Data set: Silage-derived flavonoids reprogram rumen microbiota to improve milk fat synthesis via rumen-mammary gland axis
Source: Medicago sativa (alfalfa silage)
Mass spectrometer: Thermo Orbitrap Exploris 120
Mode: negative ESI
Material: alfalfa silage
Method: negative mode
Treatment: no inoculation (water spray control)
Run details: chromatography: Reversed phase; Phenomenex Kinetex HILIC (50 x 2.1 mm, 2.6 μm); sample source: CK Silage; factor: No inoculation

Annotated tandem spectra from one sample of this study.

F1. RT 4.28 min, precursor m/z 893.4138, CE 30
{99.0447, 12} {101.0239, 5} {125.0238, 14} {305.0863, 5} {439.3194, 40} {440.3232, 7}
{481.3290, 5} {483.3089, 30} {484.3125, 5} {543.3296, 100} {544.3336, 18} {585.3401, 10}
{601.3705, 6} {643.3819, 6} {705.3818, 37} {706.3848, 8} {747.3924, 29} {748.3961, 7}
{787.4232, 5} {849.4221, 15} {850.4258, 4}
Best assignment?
Ion C45H65O18-, likely [M-H]- of C45H66O18; structure open. Confidence 0.94.
Peak assignments: m/z 99.0447 C5H7O2- | m/z 101.0239 C4H5O3- | m/z 125.0238 C6H5O3- | m/z 305.0863 C12H17O9- | m/z 439.3194 C29H43O3- | m/z 481.3290 C31H45O4- | m/z 483.3089 C30H43O5- | m/z 543.3296 C32H47O7- | m/z 585.3401 C34H49O8- | m/z 601.3705 C35H53O8- | m/z 643.3819 C37H55O9- | m/z 705.3818 C38H57O12- | m/z 747.3924 C40H59O13- | m/z 787.4232 C43H63O13- | m/z 849.4221 C44H65O16- (loss of CO2)

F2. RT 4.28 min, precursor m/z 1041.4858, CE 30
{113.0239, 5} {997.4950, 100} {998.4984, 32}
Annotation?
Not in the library, but it fragments like 3-(4'O-Malonyl)Rha(1-2)Gal(1-2)GluA-Soyasaponenol B( NMR) (CC1OC(OC2C(OC3C(OC4CCC5(C)C(CCC6(C)C5CC=C5C7CC(C)(C)CC(O)C7(C)CCC56C)C4(C)CO)OC(C(=O)O)C(O)C3O)OC(CO)C(O)C2O)C(O)C(O)C1OC(=O)CC(=O)O) offset by +13.9793 = +O -H2. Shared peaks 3, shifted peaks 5. Formula C51H78O22, [M-H]-. Suggests CH2 oxidized to a carbonyl. The scaffold is a hypothesis.
Peak assignments: m/z 113.0239 C5H5O3- | m/z 997.4950 C50H77O20- (loss of CO2)

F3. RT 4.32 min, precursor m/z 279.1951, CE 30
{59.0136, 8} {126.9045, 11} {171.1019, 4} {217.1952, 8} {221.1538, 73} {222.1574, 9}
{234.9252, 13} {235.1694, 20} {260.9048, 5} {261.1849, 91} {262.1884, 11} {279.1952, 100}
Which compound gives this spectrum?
The ion is C17H27O3-. Likely class: Fatty Acyls. Confidence 1.00.
Peak assignments: m/z 59.0136 C2H3O2- | m/z 171.1019 C9H15O3- | m/z 217.1952 C16H25- (loss of CH2O3) | m/z 221.1538 C14H21O2- (loss of C3H6O) | m/z 235.1694 C15H23O2- (loss of C2H4O) | m/z 261.1849 C17H25O2- (loss of H2O) | m/z 279.1952 C17H27O3- precursor

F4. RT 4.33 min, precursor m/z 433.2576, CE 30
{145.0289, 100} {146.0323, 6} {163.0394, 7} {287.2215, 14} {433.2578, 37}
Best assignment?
Ion C25H37O6-, likely [M-H]- of C25H38O6; structure open. Confidence 0.97.
Peak assignments: m/z 145.0289 C9H5O2- | m/z 163.0394 C9H7O3- | m/z 287.2215 C16H31O4- | m/z 433.2578 C25H37O6- precursor
Candidates for C25H38O6 [M-H]-, with the chance of each: O=C(O)CCCCCCCC(O)CCCCCCCOC(=O)C=Cc1ccc(O)cc1 (in silico): 0.04 | O=C(O)CCCCCCCCC(O)CCCCCCOC(=O)C=Cc1ccc(O)cc1 (in silico): 0.04 | O=C(O)CCCCCCCCC(CCCCCCO)OC(=O)C=Cc1ccc(O)cc1 (in silico): 0.03 | none of these: 0.89

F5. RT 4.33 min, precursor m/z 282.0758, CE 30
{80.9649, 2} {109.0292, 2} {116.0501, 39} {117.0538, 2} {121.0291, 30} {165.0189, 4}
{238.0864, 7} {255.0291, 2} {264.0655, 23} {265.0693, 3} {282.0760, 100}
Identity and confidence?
Ion C16H12NO4-, likely [M-H]- of C16H13NO4; structure open. Confidence 0.98.
Peak assignments: m/z 109.0292 C6H5O2- | m/z 116.0501 C8H6N- | m/z 121.0291 C7H5O2- | m/z 165.0189 C8H5O4- | m/z 238.0864 C15H12NO2- (loss of CO2) | m/z 264.0655 C16H10NO3- (loss of H2O) | m/z 282.0760 C16H12NO4- precursor

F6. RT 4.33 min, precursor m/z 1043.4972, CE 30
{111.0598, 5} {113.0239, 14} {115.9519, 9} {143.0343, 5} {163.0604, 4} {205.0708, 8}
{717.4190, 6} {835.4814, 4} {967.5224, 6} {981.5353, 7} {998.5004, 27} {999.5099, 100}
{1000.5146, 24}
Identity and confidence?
Ion C51H79O22-, likely [M-H]- of C51H80O22; structure open. Likely class: Prenol lipids. Confidence 0.95.
Peak assignments: m/z 113.0239 C5H5O3- | m/z 143.0343 C6H7O4- | m/z 163.0604 C6H11O5- | m/z 205.0708 C8H13O6- | m/z 717.4190 C40H61O11- | m/z 835.4814 C45H71O14- | m/z 999.5099 C50H79O20- (loss of CO2)

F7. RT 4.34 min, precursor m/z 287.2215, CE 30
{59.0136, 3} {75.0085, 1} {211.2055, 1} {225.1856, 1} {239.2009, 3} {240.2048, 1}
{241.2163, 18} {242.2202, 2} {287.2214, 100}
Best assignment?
The ion is C16H31O4-. Likely class: Fatty Acyls. Confidence 1.00.
Peak assignments: m/z 59.0136 C2H3O2- | m/z 75.0085 C2H3O3- | m/z 211.2055 C14H27O- (loss of C2H4O3) | m/z 225.1856 C14H25O2- (loss of C2H6O2) | m/z 239.2009 C15H27O2- (loss of CH4O2) | m/z 241.2163 C15H29O2- (loss of CH2O2) | m/z 287.2214 C16H31O4- precursor

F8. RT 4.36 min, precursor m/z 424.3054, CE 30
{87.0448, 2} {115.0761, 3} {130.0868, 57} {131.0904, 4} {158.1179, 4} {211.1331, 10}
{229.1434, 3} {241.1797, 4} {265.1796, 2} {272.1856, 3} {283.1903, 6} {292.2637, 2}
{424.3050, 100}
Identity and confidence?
Ion C24H42NO5-, likely [M-H]- of C24H43NO5; structure open. Confidence 0.90.
Peak assignments: m/z 87.0448 C4H7O2- | m/z 115.0761 C6H11O2- | m/z 130.0868 C6H12NO2- | m/z 158.1179 C8H16NO2- | m/z 211.1331 C12H19O3- | m/z 229.1434 C12H21O4- | m/z 241.1797 C14H25O3- | m/z 265.1796 C16H25O3- | m/z 272.1856 C14H26NO4- | m/z 283.1903 C16H27O4- | m/z 292.2637 C19H34NO- | m/z 424.3050 C24H42NO5- precursor

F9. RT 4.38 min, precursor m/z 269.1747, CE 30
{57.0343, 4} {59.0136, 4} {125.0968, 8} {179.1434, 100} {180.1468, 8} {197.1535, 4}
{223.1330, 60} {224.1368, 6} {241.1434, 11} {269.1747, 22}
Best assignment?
Ion C15H25O4-, likely [M-H]- of C15H26O4; structure open. Confidence 0.99.
Peak assignments: m/z 57.0343 C3H5O- | m/z 59.0136 C2H3O2- | m/z 125.0968 C8H13O- | m/z 179.1434 C12H19O- (loss of C3H6O3) | m/z 197.1535 C12H21O2- (loss of C3H4O2) | m/z 223.1330 C13H19O3- (loss of C2H6O) | m/z 241.1434 C13H21O4- (loss of C2H4) | m/z 269.1747 C15H25O4- precursor

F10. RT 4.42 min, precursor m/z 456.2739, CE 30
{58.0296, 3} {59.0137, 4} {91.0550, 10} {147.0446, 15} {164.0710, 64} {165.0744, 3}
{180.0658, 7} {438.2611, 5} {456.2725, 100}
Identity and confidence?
Ion C27H38NO5-, likely [M-H]- of C27H39NO5; structure open. Likely class: Carboxylic acids and derivatives. Confidence 0.92.
Peak assignments: m/z 58.0296 C2H4NO- | m/z 59.0137 C2H3O2- | m/z 91.0550 C7H7- | m/z 147.0446 C9H7O2- | m/z 164.0710 C9H10NO2- | m/z 180.0658 C9H10NO3- | m/z 456.2725 C27H38NO5- precursor

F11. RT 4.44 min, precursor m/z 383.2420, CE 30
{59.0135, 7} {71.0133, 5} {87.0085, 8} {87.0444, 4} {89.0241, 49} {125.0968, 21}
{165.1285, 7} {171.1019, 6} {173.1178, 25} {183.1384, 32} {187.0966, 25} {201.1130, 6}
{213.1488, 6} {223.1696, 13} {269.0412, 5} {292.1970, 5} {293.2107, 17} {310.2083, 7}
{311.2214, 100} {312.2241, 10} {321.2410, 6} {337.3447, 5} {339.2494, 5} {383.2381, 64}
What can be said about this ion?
Unknown.

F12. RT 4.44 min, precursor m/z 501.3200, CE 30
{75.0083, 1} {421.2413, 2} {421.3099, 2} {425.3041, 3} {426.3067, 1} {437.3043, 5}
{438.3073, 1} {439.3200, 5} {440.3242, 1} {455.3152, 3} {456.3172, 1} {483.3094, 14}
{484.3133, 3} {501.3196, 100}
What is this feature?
The ion is C30H45O6-. Likely class: Prenol lipids. Confidence 0.99.
Peak assignments: m/z 75.0083 C2H3O3- | m/z 421.3099 C29H41O2- (loss of CH4O4) | m/z 425.3041 C28H41O3- (loss of C2H4O3) | m/z 437.3043 C29H41O3- (loss of CH2O2 + H2O) | m/z 439.3200 C29H43O3- (loss of CH2O3) | m/z 455.3152 C29H43O4- (loss of CH2O2) | m/z 483.3094 C30H43O5- (loss of H2O) | m/z 501.3196 C30H45O6- precursor

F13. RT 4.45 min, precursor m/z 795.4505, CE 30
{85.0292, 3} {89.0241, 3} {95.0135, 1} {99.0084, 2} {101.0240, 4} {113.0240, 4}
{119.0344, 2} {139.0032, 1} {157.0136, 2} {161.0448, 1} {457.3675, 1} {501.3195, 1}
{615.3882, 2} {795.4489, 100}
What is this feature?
The ion is C42H67O14-. Likely class: Prenol lipids. Confidence 1.00.
Peak assignments: m/z 85.0292 C4H5O2- | m/z 89.0241 C3H5O3- | m/z 95.0135 C5H3O2- | m/z 99.0084 C4H3O3- | m/z 101.0240 C4H5O3- | m/z 113.0240 C5H5O3- | m/z 119.0344 C4H7O4- | m/z 157.0136 C6H5O5- | m/z 161.0448 C6H9O5- | m/z 457.3675 C30H49O3- | m/z 501.3195 C30H45O6- | m/z 615.3882 C36H55O8- | m/z 795.4489 C42H67O14- precursor

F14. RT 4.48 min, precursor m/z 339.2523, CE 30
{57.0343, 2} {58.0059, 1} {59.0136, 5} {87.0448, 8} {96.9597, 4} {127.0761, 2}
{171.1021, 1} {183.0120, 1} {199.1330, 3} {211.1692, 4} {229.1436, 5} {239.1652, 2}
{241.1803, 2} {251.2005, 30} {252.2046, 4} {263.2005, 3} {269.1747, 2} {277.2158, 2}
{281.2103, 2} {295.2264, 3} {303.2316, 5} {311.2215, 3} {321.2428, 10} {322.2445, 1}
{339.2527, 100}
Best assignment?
The ion is C20H35O4-. Confidence 1.00.
Peak assignments: m/z 57.0343 C3H5O- | m/z 59.0136 C2H3O2- | m/z 87.0448 C4H7O2- | m/z 127.0761 C7H11O2- | m/z 171.1021 C9H15O3- | m/z 199.1330 C11H19O3- | m/z 211.1692 C13H23O2- | m/z 229.1436 C12H21O4- | m/z 239.1652 C14H23O3- | m/z 241.1803 C14H25O3- (loss of C6H10O) | m/z 251.2005 C16H27O2- (loss of C4H8O2) | m/z 263.2005 C17H27O2- (loss of C3H8O2) | m/z 269.1747 C15H25O4- (loss of C5H10) | m/z 277.2158 C18H29O2- (loss of C2H6O2) | m/z 281.2103 C17H29O3- (loss of C3H6O) | m/z 295.2264 C18H31O3- (loss of C2H4O) | m/z 303.2316 C20H31O2- (loss of 2 H2O) | m/z 311.2215 C18H31O4- (loss of C2H4) | m/z 321.2428 C20H33O3- (loss of H2O) | m/z 339.2527 C20H35O4- precursor

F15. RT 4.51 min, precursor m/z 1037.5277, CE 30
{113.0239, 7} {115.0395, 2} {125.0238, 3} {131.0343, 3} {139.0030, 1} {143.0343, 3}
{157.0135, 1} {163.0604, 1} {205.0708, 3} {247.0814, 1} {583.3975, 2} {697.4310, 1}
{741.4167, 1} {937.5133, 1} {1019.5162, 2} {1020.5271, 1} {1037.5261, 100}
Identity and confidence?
Ion C53H81O20-, likely [M-H]- of C53H82O20; structure open. Likely class: Organooxygen compounds. Confidence 0.97.
Peak assignments: m/z 113.0239 C5H5O3- | m/z 115.0395 C5H7O3- | m/z 125.0238 C6H5O3- | m/z 131.0343 C5H7O4- | m/z 143.0343 C6H7O4- | m/z 157.0135 C6H5O5- | m/z 163.0604 C6H11O5- | m/z 205.0708 C8H13O6- | m/z 247.0814 C10H15O7- | m/z 583.3975 C36H55O6- | m/z 697.4310 C41H61O9- | m/z 741.4167 C42H61O11- | m/z 937.5133 C49H77O17- | m/z 1019.5162 C53H79O19- (loss of H2O) | m/z 1037.5261 C53H81O20- precursor
Candidates for C53H82O20 [M-H]-, with the chance of each: 3-Rha(1-2)Ara(1-2)GluA-22-DDMP Soyasaponenol B (NMR), CC1=C(O)C(=O)CC(OC2CC(C)(C)CC3C4=CCC5C6(C)CCC(OC7OC(C(=O)O)C(O)C(O)C7OC7OCC(O)C(O)C7OC7OC(C)C(O)C(O)C7O)C(C)(CO)C6CCC5(C)C4(C)CCC23C)O1: 0.25 | none of these: 0.75

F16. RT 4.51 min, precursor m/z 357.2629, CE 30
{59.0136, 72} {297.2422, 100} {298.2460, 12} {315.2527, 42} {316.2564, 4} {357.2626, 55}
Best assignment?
The ion is C20H37O5-. Confidence 1.00.
Peak assignments: m/z 59.0136 C2H3O2- | m/z 297.2422 C18H33O3- (loss of C2H4O2) | m/z 315.2527 C18H35O4- (loss of C2H2O) | m/z 357.2626 C20H37O5- precursor

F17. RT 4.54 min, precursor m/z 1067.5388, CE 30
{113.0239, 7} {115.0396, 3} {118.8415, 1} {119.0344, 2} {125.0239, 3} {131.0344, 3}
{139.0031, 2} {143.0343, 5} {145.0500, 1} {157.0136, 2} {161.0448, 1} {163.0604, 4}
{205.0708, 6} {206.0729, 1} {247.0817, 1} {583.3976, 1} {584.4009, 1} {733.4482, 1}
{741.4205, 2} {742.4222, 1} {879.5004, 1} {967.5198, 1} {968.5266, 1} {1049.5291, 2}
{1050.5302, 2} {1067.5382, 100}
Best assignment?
The ion is C54H83O21-. Likely class: Prenol lipids. Confidence 0.99.
Peak assignments: m/z 113.0239 C5H5O3- | m/z 115.0396 C5H7O3- | m/z 119.0344 C4H7O4- | m/z 125.0239 C6H5O3- | m/z 131.0344 C5H7O4- | m/z 143.0343 C6H7O4- | m/z 145.0500 C6H9O4- | m/z 157.0136 C6H5O5- | m/z 161.0448 C6H9O5- | m/z 163.0604 C6H11O5- | m/z 205.0708 C8H13O6- | m/z 247.0817 C10H15O7- | m/z 733.4482 C41H65O11- | m/z 741.4205 C42H61O11- | m/z 1049.5291 C54H81O20- (loss of H2O) | m/z 1067.5382 C54H83O21- precursor

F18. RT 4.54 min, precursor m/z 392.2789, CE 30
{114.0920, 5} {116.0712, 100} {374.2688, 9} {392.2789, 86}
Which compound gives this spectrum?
Ion C23H38NO4-, likely [M-H]- of C23H39NO4; structure open. Likely class: Carboxylic acids and derivatives. Confidence 0.99.
Peak assignments: m/z 114.0920 C6H12NO- | m/z 116.0712 C5H10NO2- | m/z 374.2688 C23H36NO3- (loss of H2O) | m/z 392.2789 C23H38NO4- precursor
